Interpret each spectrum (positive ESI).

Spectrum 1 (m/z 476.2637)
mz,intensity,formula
83.0492,11,C5H7O+
83.0855,3,
107.0490,5,C7H7O+
113.0595,13,C6H9O2+
129.0908,8,C7H13O2+
135.0803,100,C9H11O+
143.0701,45,C7H11O3+
149.0961,4,
157.0858,10,C8H13O3+
173.0959,7,C12H13O+
209.1170,45,C12H17O3+
223.1327,5,C13H19O3+
267.1375,8,C18H19O2+
277.1428,11,C16H21O4+
291.1583,2,
441.2274,4,
Interpretation: Ion C26H38NO7+, likely [M+NH4]+ of C26H34O7; structure open. Class: Benzene and substituted derivatives. (p = 0.95). RT = 259 s

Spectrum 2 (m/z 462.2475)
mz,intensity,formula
87.0440,5,C4H7O2+
107.0489,3,
135.0801,49,C9H11O+
143.0700,100,C7H11O3+
161.0957,2,
173.0958,14,C12H13O+
191.1062,5,C12H15O2+
209.1168,69,C12H17O3+
277.1426,14,C16H21O4+
427.2105,2,
Interpretation: Ion C25H36NO7+, likely [M+NH4]+ of C25H32O7; structure open. Class: Benzene and substituted derivatives. (p = 0.99). RT = 245 s.
Structure candidates for C25H32O7 [M+NH4]+, most likely first: C=C(C)C(=O)OCC(O)COc1ccc(C(C)(C)c2ccc(OCC(O)CO)cc2)cc1 (in silico) 23%; something else 77%

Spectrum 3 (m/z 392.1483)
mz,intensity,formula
95.0490,2,
105.0334,100,C7H5O+
113.0595,4,
149.0596,48,C9H9O2+
226.0858,4,
270.1120,76,C16H16NO3+
374.1382,8,C23H20NO4+
392.1475,2,C23H22NO5+ precursor
Interpretation: Ion C23H22NO5+, likely [M+H]+ of C23H21NO5; structure open. Class: Benzene and substituted derivatives. (p = 0.86). RT = 256 s

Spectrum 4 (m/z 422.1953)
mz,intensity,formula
105.0334,29,C7H5O+
113.0597,2,C6H9O2+
135.0801,3,C9H11O+
149.0596,9,C9H9O2+
240.1012,3,C15H14NO2+
314.1169,2,
328.1328,7,C22H18NO2+
342.1486,2,C23H20NO2+
344.1277,2,C22H18NO3+
346.1436,20,C22H20NO3+
358.1446,2,C23H20NO3+
359.1512,6,C23H21NO3+•
360.1594,6,C23H22NO3+
377.1619,5,C23H23NO4+•
378.1695,3,C23H24NO4+
386.1741,2,C25H24NO3+
404.1849,10,C25H26NO4+
422.1950,100,C25H28NO5+ precursor
Interpretation: The ion is C25H28NO5+. Class: Benzene and substituted derivatives. (p = 0.98). RT = 224 s

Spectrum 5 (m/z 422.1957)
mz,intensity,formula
107.0489,3,C7H7O+
113.0598,4,C6H9O2+
135.0803,40,C9H11O+
151.0389,52,C8H7O3+
193.1222,10,C12H17O2+
194.1256,9,
223.1327,25,C13H19O3+
238.1443,5,C13H20NO3+
239.1476,4,
241.0853,6,C15H13O3+
344.1282,11,C22H18NO3+
346.1438,12,C22H20NO3+
359.1509,6,C23H21NO3+•
360.1602,5,C23H22NO3+
377.1625,4,
386.1745,5,C25H24NO3+
404.1845,12,C25H26NO4+
422.1957,100,C25H28NO5+ precursor
Interpretation: Best ion formula, uncertain: C25H28NO5+. (p = 0.87). RT = 243 s

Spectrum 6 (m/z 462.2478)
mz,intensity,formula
87.0441,6,C4H7O2+
107.0490,3,
135.0803,54,C9H11O+
143.0702,100,C7H11O3+
173.0960,12,C12H13O+
191.1065,4,C12H15O2+
209.1171,48,C12H17O3+
277.1429,13,C16H21O4+
427.2111,3,
Interpretation: Ion C25H36NO7+, likely [M+NH4]+ of C25H32O7; structure open. Class: Benzene and substituted derivatives. (p = 0.99). RT = 239 s.
Structure candidates for C25H32O7 [M+NH4]+, most likely first: C=C(C)C(=O)OCC(O)COc1ccc(C(C)(C)c2ccc(OCC(O)CO)cc2)cc1 (in silico) 23%; something else 77%

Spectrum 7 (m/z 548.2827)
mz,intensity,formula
89.0597,6,C4H9O2+
105.0698,8,C8H9+
107.0490,3,
109.0647,3,
111.0439,5,C6H7O2+
113.0595,9,C6H9O2+
127.0753,11,C7H11O2+
133.0857,10,C6H13O3+
135.0803,61,C9H11O+
143.0702,12,C7H11O3+
161.0960,3,
173.0958,34,C12H13O+
191.1064,36,C12H15O2+
209.1171,100,C12H17O3+
211.0963,11,C11H15O4+
229.1070,8,C11H17O5+
235.0963,29,C13H15O4+
363.1803,11,C20H27O6+
Interpretation: Ion C29H42NO9+, likely [M+NH4]+ of C29H38O9; structure open. Class: Benzene and substituted derivatives. (p = 0.96). RT = 248 s

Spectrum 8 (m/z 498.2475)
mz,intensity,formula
79.0542,2,
95.0489,2,
105.0333,87,C7H5O+
107.0488,2,
123.0437,9,C7H7O2+
135.0801,40,C9H11O+
161.0958,3,
173.0958,13,C12H13O+
179.0698,100,C10H11O3+
191.1061,4,
209.1168,51,C12H17O3+
313.1423,6,C19H21O4+
Interpretation: Ion C28H36NO7+, likely [M+NH4]+ of C28H32O7; structure open. Class: Benzene and substituted derivatives. (p = 0.99). RT = 261 s.
Structure candidates for C28H32O7 [M+NH4]+, most likely first: CC(C)(c1ccc(OCC(O)CO)cc1)c1ccc(OCC(O)COC(=O)c2ccccc2)cc1 (in silico) 22%; something else 78%

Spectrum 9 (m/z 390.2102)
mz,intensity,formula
81.0699,2,
109.0647,2,
113.0595,100,C6H9O2+
127.0752,4,
153.0908,3,
181.0857,18,C10H13O3+
199.0963,27,C10H15O4+
Interpretation: Ion C18H32NO8+, likely [M+NH4]+ of C18H28O8; structure open. (p = 0.99). RT = 227 s.
Structure candidates for C18H28O8 [M+NH4]+, most likely first: C=C(C)C(=O)OCCOCCOCCOC(=O)C1CCCCC1C(=O)O (in silico) 8%; C=C(C)C(=O)OCCOCCOCCOC(=O)C1CCC(C(=O)O)CC1 (in silico) 8%; something else 84%

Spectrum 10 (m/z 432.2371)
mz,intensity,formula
85.0649,3,
105.0335,6,C7H5O+
107.0491,6,C7H7O+
113.0597,83,C6H9O2+
131.0703,3,
133.0648,4,
134.0678,2,
135.0804,100,C9H11O+
143.0702,4,C7H11O3+
173.0961,9,C12H13O+
187.0966,2,
191.1065,16,C12H15O2+
209.1172,8,C12H17O3+
215.1068,3,
265.1432,4,
267.1377,40,C18H19O2+
391.0054,18,
397.2014,11,C24H29O5+
Interpretation: Ion C24H34NO6+, likely [M+NH4]+ of C24H30O6; structure open. Class: Benzene and substituted derivatives. (p = 0.99). RT = 252 s

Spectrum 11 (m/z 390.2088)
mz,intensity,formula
81.0699,3,
109.0647,3,
113.0595,100,C6H9O2+
127.0751,4,C7H11O2+
153.0908,4,C9H13O2+
181.0857,17,C10H13O3+
199.0962,29,C10H15O4+
Interpretation: Ion C18H32NO8+, likely [M+NH4]+ of C18H28O8; structure open. Class: Carboxylic acids and derivatives. (p = 0.99). RT = 225 s.
Structure candidates for C18H28O8 [M+NH4]+, most likely first: C=C(C)C(=O)OCCOCCOCCOC(=O)C1CCCCC1C(=O)O (in silico) 8%; C=C(C)C(=O)OCCOCCOCCOC(=O)C1CCC(C(=O)O)CC1 (in silico) 8%; something else 84%

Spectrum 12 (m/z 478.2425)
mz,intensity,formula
113.0595,2,
119.0491,2,
135.0803,6,C9H11O+
143.0701,100,C7H11O3+
151.0752,10,C9H11O2+
161.0959,3,
173.0959,3,
189.0907,2,
191.1063,3,
209.1169,5,C12H17O3+
225.1120,10,C12H17O4+
277.1429,25,C16H21O4+
Interpretation: Ion C25H36NO8+, likely [M+NH4]+ of C25H32O8; structure open. Class: Benzene and substituted derivatives. (p = 0.97). RT = 233 s.
Structure candidates for C25H32O8 [M+NH4]+, most likely first: C=C(C)C(=O)OCC(O)COc1ccc(C(C)(C)c2ccc(OCC(O)COO)cc2)cc1 (in silico) 15%; something else 85%

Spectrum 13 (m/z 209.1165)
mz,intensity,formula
84.9597,3,
91.0542,6,C7H7+
107.0491,12,C7H7O+
119.0491,39,C8H7O+
131.0490,4,
135.0803,100,C9H11O+
149.0595,2,
161.0960,9,C11H13O+
173.0961,3,
209.1171,23,C12H17O3+ precursor
Interpretation: The ion is C12H17O3+. (p = 0.99). RT = 249 s

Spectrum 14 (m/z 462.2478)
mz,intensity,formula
87.0441,4,C4H7O2+
107.0490,3,
135.0803,52,C9H11O+
143.0702,100,C7H11O3+
161.0807,8,C7H13O4+
161.0959,4,C11H13O+
173.0960,48,C12H13O+
191.1065,50,C12H15O2+
209.1171,82,C12H17O3+
277.1429,15,C16H21O4+
295.1533,4,
341.1747,3,
427.2109,4,
Interpretation: Ion C25H36NO7+, likely [M+NH4]+ of C25H32O7; structure open. Class: Benzene and substituted derivatives. (p = 0.99). RT = 251 s.
Structure candidates for C25H32O7 [M+NH4]+, most likely first: C=C(C)C(=O)OCC(O)COc1ccc(C(C)(C)c2ccc(OCC(O)CO)cc2)cc1 (in silico) 23%; something else 77%

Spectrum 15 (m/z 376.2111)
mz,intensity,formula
135.0802,36,C9H11O+
173.0959,24,C12H13O+
191.1064,100,C12H15O2+ from *C(C)(C)c1ccc(OCC2CO2)cc1
209.1170,61,C12H17O3+ from *C(C)(C)c1ccc(OCC(O)CO)cc1
341.1745,3,
376.2116,3,C21H30NO5+ precursor
Interpretation: Bisphenol A (2,3-dihydroxypropyl) glycidyl ether, C21H26O5, [M+NH4]+, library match (level 2). SMILES CC(C)(c1ccc(OCC(O)CO)cc1)c1ccc(OCC2CO2)cc1. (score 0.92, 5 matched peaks). RT = 226 s

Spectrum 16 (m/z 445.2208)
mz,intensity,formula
87.0440,6,C4H7O2+
107.0490,5,C7H7O+
135.0802,70,C9H11O+
143.0701,100,C7H11O3+
161.0959,3,
173.0959,15,C12H13O+
191.1063,4,C12H15O2+
209.1170,58,C12H17O3+
277.1429,4,C16H21O4+
Interpretation: Ion C25H33O7+, likely [M+H]+ of C25H32O7; structure open. (p = 0.98). RT = 246 s.
Structure candidates for C25H32O7 [M+H]+, most likely first: C=C(C)C(=O)OCC(O)COc1ccc(C(C)(C)c2ccc(OCC(O)CO)cc2)cc1 (in silico) 19%; CC=CC(=O)OCC(O)COc1ccc(C(C)(C)c2ccc(OCC(O)CO)cc2)cc1 (in silico) 3%; something else 78%

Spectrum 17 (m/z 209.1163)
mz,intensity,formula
107.0490,12,C7H7O+
135.0803,100,C9H11O+
209.1171,17,C12H17O3+ precursor
Interpretation: The ion is C12H17O3+. (p = 0.99). RT = 243 s

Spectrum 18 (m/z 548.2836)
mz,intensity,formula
81.0699,24,C6H9+
105.0697,5,C8H9+
109.0647,26,C7H9O+
127.0752,49,C7H11O2+
133.0646,26,C9H9O+
135.0802,62,C9H11O+
155.0701,6,C8H11O3+
173.0808,9,C8H13O4+
173.0956,61,C12H13O+
191.1064,16,C12H15O2+
209.1170,100,C12H17O3+
211.0962,28,C11H15O4+
229.1068,29,C11H17O5+
345.1693,5,C20H25O5+
361.1643,6,C20H25O6+
363.1798,12,C20H27O6+
495.2368,8,C29H35O7+
513.2479,6,C29H37O8+
Interpretation: Ion C29H42NO9+, likely [M+NH4]+ of C29H38O9; structure open. Class: Benzene and substituted derivatives. (p = 1.00). RT = 237 s

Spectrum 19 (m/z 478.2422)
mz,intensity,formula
85.0285,3,
107.0490,4,C7H7O+
113.0597,3,
135.0804,71,C9H11O+
159.0653,11,C7H11O4+
173.0961,59,C12H13O+
191.1066,7,C12H15O2+
209.1172,100,C12H17O3+
275.1276,5,C16H19O4+
293.1371,6,C16H21O5+
341.1750,3,
443.2060,5,C25H31O7+
Interpretation: Ion C25H36NO8+, likely [M+NH4]+ of C25H32O8; structure open. Class: Benzene and substituted derivatives. (p = 0.99). RT = 216 s

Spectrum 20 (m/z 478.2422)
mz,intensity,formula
85.0285,7,C4H5O2+
107.0490,3,
113.0597,3,
135.0804,56,C9H11O+
159.0653,27,C7H11O4+
173.0961,12,C12H13O+
191.1064,5,C12H15O2+
193.0491,2,
209.1173,100,C12H17O3+
275.1276,3,
293.1380,12,C16H21O5+
425.1960,3,
Interpretation: Ion C25H36NO8+, likely [M+NH4]+ of C25H32O8; structure open. Class: Benzene and substituted derivatives. (p = 0.98). RT = 208 s

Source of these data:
Sample origin: Homo sapiens
MS platform: Q Exactive
Preparation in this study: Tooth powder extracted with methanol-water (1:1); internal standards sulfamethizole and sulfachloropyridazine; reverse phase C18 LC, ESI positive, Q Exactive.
Clinical group: no disease reported
Material: tooth powder
Method: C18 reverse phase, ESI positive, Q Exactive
Extract: methanol-water (1:1)
Study: phase2 1000 teeth
